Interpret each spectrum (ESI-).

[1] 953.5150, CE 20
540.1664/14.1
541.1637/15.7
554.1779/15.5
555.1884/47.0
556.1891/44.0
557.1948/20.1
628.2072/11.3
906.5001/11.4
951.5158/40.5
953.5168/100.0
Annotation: Unknown. It comes off at 4.5 min.

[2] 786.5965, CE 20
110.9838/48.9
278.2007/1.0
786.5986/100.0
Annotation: No annotation. It comes off at 4.5 min.

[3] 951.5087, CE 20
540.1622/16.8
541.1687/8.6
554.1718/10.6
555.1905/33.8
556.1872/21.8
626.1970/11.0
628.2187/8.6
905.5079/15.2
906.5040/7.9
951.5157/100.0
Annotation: No confident match or formula. It comes off at 4.5 min.

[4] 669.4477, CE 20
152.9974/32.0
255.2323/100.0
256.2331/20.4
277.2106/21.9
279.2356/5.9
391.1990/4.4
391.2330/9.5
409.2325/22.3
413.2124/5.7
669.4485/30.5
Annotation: Likely formula C37H67O8P ([M-H]-, ion C37H66O8P-). Class: Glycerophospholipids. It comes off at 4.6 min.
Peak assignments: 255.2323 C16H31O2-; 413.2124 C21H34O6P-; 669.4485 C37H66O8P- (precursor)

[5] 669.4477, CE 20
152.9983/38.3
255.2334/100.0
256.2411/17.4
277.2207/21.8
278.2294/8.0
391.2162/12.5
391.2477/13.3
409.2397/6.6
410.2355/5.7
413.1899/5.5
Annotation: [M-H]- of PA 34:3, C37H67O8P. It comes off at 4.6 min.
Peak assignments: 255.2334 C16H31O2-; 391.2477 C23H35O5-

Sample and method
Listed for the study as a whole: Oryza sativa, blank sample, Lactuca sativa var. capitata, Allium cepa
Mass spectrometer: Waters Xevo G2 Q-Tof
This injection: tissue: leaf, stem; organism: Eutrema japonicum
Data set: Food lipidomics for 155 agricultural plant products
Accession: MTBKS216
